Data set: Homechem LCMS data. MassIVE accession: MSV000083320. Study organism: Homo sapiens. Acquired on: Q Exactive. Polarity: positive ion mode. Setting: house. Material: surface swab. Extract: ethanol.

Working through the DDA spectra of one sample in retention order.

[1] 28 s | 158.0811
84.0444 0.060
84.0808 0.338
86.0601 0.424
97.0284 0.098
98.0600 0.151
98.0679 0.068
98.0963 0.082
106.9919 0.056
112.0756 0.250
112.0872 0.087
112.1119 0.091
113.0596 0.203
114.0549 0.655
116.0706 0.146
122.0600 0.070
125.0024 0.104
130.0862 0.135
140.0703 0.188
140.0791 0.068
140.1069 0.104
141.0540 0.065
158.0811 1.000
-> Ion formula C7H12NO3+; adduct and structure open. (p = 0.97).
Peak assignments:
  158.0811 C7H12NO3+ (precursor)
  141.0540 C7H9O3+
  140.0703 C7H10NO2+
  130.0862 C6H12NO2+
  122.0600 C7H8NO+
  116.0706 C5H10NO2+
  114.0549 C5H8NO2+
  113.0596 C6H9O2+
  112.0756 C6H10NO+
  98.0600 C5H8NO+
  97.0284 C5H5O2+
  86.0601 C4H8NO+
  84.0808 C5H10N+
  84.0444 C4H6NO+

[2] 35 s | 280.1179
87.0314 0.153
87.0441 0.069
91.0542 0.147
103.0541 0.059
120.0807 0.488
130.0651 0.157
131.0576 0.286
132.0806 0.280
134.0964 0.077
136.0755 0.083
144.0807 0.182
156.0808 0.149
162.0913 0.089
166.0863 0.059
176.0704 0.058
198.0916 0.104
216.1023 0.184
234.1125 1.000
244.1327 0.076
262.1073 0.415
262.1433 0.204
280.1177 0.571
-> Ion formula C14H18NO5+; adduct and structure open. Likely class: Carboxylic acids and derivatives. (p = 0.99).
Peak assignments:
  280.1177 C14H18NO5+ (precursor)
  262.1073 C14H16NO4+
  234.1125 C13H16NO3+
  216.1023 C13H14NO2+
  198.0916 C13H12NO+
  176.0704 C10H10NO2+
  166.0863 C9H12NO2+
  162.0913 C10H12NO+
  156.0808 C11H10N+
  144.0807 C10H10N+
  136.0755 C8H10NO+
  134.0964 C9H12N+
  132.0806 C9H10N+
  130.0651 C9H8N+
  120.0807 C8H10N+
  103.0541 C8H7+
  91.0542 C7H7+
  87.0441 C4H7O2+
Ranked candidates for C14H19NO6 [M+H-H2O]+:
  O=C(O)C(Cc1ccccc1)NCC(=O)C(O)C(O)CO (27%)
  O=C(O)C(Cc1ccccc1)NCC1(O)OCC(O)C1O (11%)
  other (62%)

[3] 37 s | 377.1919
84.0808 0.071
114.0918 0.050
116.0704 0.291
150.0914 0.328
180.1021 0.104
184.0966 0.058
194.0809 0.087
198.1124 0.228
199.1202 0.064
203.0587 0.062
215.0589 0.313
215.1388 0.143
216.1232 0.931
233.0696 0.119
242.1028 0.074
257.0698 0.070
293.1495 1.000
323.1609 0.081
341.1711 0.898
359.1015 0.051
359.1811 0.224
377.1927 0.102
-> Ion C16H29N2O8+, likely [M+H]+ of C16H28N2O8; structure open. Likely class: Carboxylic acids and derivatives. (p = 0.88).
Peak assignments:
  377.1927 C16H29N2O8+ (precursor)
  359.1811 C16H27N2O7+
  341.1711 C16H25N2O6+
  323.1609 C16H23N2O5+
  293.1495 C15H21N2O4+
  242.1028 C11H16NO5+
  216.1232 C10H18NO4+
  215.1388 C10H19N2O3+
  198.1124 C10H16NO3+
  194.0809 C10H12NO3+
  184.0966 C9H14NO3+
  180.1021 C10H14NO2+
  150.0914 C9H12NO+
  116.0704 C5H10NO2+
  114.0918 C6H12NO+
  84.0808 C5H10N+
Ranked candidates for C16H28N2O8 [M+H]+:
  CC(C)C(NCC(=O)C(O)C(O)C(O)CO)C(=O)N1CCCC1C(=O)O (in silico) (9%)
  CC(C)C(NCC1(O)OC(CO)C(O)C1O)C(=O)N1CCCC1C(=O)O (in silico) (5%)
  other (86%)

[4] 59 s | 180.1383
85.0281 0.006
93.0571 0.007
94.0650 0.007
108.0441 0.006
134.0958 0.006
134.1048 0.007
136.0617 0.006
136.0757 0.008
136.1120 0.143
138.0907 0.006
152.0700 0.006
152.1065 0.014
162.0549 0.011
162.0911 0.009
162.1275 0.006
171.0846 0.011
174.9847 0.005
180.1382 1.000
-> Ion formula C11H18NO+; adduct and structure open. (p = 1.00).
Peak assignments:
  180.1382 C11H18NO+ (precursor)
  162.1275 C11H16N+
  152.1065 C9H14NO+
  138.0907 C8H12NO+
  136.1120 C9H14N+
  136.0757 C8H10NO+
  134.0958 C9H12N+
  108.0441 C6H6NO+
  94.0650 C6H8N+

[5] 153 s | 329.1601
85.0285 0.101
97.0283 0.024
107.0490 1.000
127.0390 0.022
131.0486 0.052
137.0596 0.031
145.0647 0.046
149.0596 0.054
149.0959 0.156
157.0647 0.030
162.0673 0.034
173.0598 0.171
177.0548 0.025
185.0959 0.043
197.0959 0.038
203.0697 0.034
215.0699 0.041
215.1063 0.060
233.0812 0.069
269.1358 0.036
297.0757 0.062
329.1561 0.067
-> Ion C16H25O7+, likely [M+H]+ of C16H24O7; structure open. (p = 0.96).
Peak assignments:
  329.1561 C16H25O7+ (precursor)
  233.0812 C13H13O4+
  215.1063 C14H15O2+
  215.0699 C13H11O3+
  185.0959 C13H13O+
  173.0598 C11H9O2+
  149.0959 C10H13O+
  149.0596 C9H9O2+
  145.0647 C10H9O+
  131.0486 C9H7O+
  107.0490 C7H7O+
  85.0285 C4H5O2+
Ranked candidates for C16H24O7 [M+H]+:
  Rhododendrin, CC(CCc1ccc(O)cc1)OC1OC(CO)C(O)C(O)C1O (47%)
  CC(O)CCc1ccc(OC2OC(CO)C(O)C(O)C2O)cc1 (10%)
  other (43%)

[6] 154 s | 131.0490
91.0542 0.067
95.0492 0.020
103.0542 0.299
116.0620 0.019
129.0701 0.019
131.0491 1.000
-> Ion formula C9H7O+; adduct and structure open. (p = 1.00).
Peak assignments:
  131.0491 C9H7O+ (precursor)
  103.0542 C8H7+

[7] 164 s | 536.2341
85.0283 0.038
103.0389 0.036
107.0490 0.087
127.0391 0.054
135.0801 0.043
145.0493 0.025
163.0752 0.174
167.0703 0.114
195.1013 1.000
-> Ion C23H38NO13+, likely [M+NH4]+ of C23H34O13; structure open. (p = 0.98).
Peak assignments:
  195.1013 C11H15O3+
  167.0703 C9H11O3+
  163.0752 C10H11O2+
  127.0391 C6H7O3+
  107.0490 C7H7O+

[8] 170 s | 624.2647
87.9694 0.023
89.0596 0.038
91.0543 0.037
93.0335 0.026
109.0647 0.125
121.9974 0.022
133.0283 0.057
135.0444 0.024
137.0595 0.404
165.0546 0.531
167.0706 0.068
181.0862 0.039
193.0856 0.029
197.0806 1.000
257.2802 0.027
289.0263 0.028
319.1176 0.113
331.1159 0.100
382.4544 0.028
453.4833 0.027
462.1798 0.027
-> Ion C30H42NO13+, likely [M+NH4]+ of C30H38O13; structure open. Likely class: Dibenzylbutane lignans. (p = 0.98).
Peak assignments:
  319.1176 C17H19O6+
  197.0806 C10H13O4+
  167.0706 C9H11O3+
  165.0546 C9H9O3+
  137.0595 C8H9O2+
  133.0283 C8H5O2+
  109.0647 C7H9O+

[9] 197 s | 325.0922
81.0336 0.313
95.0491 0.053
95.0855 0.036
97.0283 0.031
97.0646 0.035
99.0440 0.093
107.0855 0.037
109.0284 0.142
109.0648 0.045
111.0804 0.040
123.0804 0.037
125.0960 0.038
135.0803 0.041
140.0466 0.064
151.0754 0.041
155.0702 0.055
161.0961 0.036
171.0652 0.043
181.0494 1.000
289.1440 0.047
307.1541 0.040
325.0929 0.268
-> Ion formula C15H17O8+; adduct and structure open. (p = 0.97).
Peak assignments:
  325.0929 C15H17O8+ (precursor)
  181.0494 C9H9O4+
  171.0652 C8H11O4+
  155.0702 C8H11O3+
  151.0754 C9H11O2+
  111.0804 C7H11O+
  109.0648 C7H9O+
  109.0284 C6H5O2+
  99.0440 C5H7O2+
  95.0491 C6H7O+
  81.0336 C5H5O+
Ranked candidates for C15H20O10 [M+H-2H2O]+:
  COc1cc(C(=O)OCC2OC(O)C(O)C(O)C2O)cc(OC)c1O (16%)
  other (84%)

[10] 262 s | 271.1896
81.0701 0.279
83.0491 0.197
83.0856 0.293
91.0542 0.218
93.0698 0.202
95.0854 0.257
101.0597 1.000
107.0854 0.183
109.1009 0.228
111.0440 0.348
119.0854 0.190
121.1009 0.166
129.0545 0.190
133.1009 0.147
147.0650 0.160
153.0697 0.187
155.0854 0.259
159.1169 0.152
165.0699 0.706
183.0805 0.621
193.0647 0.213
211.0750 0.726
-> Ion formula C15H27O4+; adduct and structure open. (p = 0.98).
Peak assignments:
  159.1169 C12H15+
  155.0854 C12H11+
  147.0650 C6H11O4+
  129.0545 C6H9O3+
  119.0854 C9H11+
  111.0440 C6H7O2+
  109.1009 C8H13+
  107.0854 C8H11+
  101.0597 C5H9O2+
  95.0854 C7H11+
  93.0698 C7H9+
  91.0542 C7H7+
  83.0856 C6H11+
  83.0491 C5H7O+
  81.0701 C6H9+
Ranked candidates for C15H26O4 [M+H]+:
  6-[(Z)-non-3-enoxy]-6-oxohexanoic acid, CCCCCC=CCCOC(=O)CCCCC(=O)O (13%)
  other (87%)

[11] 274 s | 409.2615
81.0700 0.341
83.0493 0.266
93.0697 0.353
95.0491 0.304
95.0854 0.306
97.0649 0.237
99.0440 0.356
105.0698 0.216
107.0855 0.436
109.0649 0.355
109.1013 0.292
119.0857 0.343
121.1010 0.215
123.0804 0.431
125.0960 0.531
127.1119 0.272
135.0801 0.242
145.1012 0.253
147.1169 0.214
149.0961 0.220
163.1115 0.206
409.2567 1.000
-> Unassigned.

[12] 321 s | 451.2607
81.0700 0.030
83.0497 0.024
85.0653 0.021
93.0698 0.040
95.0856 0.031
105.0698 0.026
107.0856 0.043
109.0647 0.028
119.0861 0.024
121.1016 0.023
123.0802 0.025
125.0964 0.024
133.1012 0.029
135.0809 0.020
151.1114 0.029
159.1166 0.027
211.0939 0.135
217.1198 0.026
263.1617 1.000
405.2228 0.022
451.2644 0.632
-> Unassigned.

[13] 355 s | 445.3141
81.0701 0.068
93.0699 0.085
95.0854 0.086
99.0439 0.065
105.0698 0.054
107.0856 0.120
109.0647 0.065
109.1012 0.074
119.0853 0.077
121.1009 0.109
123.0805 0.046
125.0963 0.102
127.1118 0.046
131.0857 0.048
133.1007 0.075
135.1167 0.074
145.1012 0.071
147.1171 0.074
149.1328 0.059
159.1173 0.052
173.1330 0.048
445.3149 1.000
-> Ion C22H46NaO7+, likely [M+Na]+ of C22H46O7; structure open. Likely class: Organooxygen compounds. This ion alone may not settle the call. (p = 0.92).
Peak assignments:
  445.3149 C22H46NaO7+ (precursor)
  173.1330 C13H17+
  159.1173 C12H15+
  149.1328 C11H17+
  147.1171 C11H15+
  145.1012 C11H13+
  135.1167 C10H15+
  131.0857 C10H11+
  127.1118 C8H15O+
  119.0853 C9H11+
  109.1012 C8H13+
  109.0647 C7H9O+
  107.0856 C8H11+
  105.0698 C8H9+
  99.0439 C5H7O2+
  95.0854 C7H11+
  93.0699 C7H9+
  81.0701 C6H9+

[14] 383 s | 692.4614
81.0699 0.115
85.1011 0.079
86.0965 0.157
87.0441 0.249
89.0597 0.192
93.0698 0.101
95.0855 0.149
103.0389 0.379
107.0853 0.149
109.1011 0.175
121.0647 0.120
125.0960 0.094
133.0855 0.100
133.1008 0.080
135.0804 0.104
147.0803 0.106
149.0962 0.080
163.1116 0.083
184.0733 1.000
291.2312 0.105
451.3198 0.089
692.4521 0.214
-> Formula only (level 4): ion C39H67NO7P+; adduct uncertain.
Peak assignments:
  291.2312 C19H31O2+
  184.0733 C5H15NO4P+
  163.1116 C11H15O+
  149.0962 C10H13O+
  147.0803 C10H11O+
  121.0647 C8H9O+
  109.1011 C8H13+
  107.0853 C8H11+
  103.0389 C4H7O3+
  95.0855 C7H11+
  93.0698 C7H9+
  87.0441 C4H7O2+
  86.0965 C5H12N+
  85.1011 C6H13+
  81.0699 C6H9+

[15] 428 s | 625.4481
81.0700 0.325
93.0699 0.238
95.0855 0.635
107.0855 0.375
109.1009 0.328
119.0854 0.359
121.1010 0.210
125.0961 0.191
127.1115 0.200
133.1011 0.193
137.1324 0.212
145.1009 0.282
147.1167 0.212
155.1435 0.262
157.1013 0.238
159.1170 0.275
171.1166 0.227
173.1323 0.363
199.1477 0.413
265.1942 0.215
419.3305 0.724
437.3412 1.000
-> Ion formula C39H61O6+; adduct and structure open. (p = 0.93).
Peak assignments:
  437.3412 C30H45O2+
  419.3305 C30H43O+
  265.1942 C20H25+
  199.1477 C15H19+
  173.1323 C13H17+
  171.1166 C13H15+
  159.1170 C12H15+
  157.1013 C12H13+
  155.1435 C10H19O+
  147.1167 C11H15+
  145.1009 C11H13+
  137.1324 C10H17+
  127.1115 C8H15O+
  119.0854 C9H11+
  109.1009 C8H13+
  107.0855 C8H11+
  95.0855 C7H11+
  93.0699 C7H9+
  81.0700 C6H9+

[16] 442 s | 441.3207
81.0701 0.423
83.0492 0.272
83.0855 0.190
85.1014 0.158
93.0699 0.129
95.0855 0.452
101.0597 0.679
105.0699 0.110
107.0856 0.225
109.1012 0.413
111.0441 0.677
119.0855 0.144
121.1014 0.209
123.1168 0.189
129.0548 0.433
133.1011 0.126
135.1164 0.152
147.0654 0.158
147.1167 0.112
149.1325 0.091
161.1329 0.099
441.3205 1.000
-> Ion formula probably C25H45O6+. (p = 0.51).
Peak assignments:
  441.3205 C25H45O6+ (precursor)
  161.1329 C12H17+
  149.1325 C11H17+
  147.1167 C11H15+
  147.0654 C6H11O4+
  135.1164 C10H15+
  129.0548 C6H9O3+
  123.1168 C9H15+
  119.0855 C9H11+
  111.0441 C6H7O2+
  109.1012 C8H13+
  107.0856 C8H11+
  105.0699 C8H9+
  101.0597 C5H9O2+
  95.0855 C7H11+
  93.0699 C7H9+
  85.1014 C6H13+
  83.0855 C6H11+
  83.0492 C5H7O+
  81.0701 C6H9+

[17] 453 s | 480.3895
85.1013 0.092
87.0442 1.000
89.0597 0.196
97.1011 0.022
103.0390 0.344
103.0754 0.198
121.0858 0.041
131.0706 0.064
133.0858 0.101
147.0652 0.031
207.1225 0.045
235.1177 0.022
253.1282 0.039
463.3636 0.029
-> Ion C25H54NO7+, likely [M+NH4]+ of C25H50O7; structure open. Likely class: Carboxylic acids and derivatives. (p = 0.92).
Peak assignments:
  207.1225 C9H19O5+
  131.0706 C6H11O3+
  103.0754 C5H11O2+
  103.0390 C4H7O3+
  87.0442 C4H7O2+
  85.1013 C6H13+
Ranked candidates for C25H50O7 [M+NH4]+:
  CCCCCCCCCCCCCCCOCCOCCOCCOCCOCC(=O)O (8%)
  CCCCCCCCCCCCCCCOC(=O)COCCOCCOCCOCCO (in silico) (3%)
  CCCCCCCCCCCCCOCCOCCOCCOCCOCCC(=O)OC (3%)
  CCCCCCCCCCCCCOCCOCCOCCOCCOCCOC(C)=O (3%)
  other (83%)
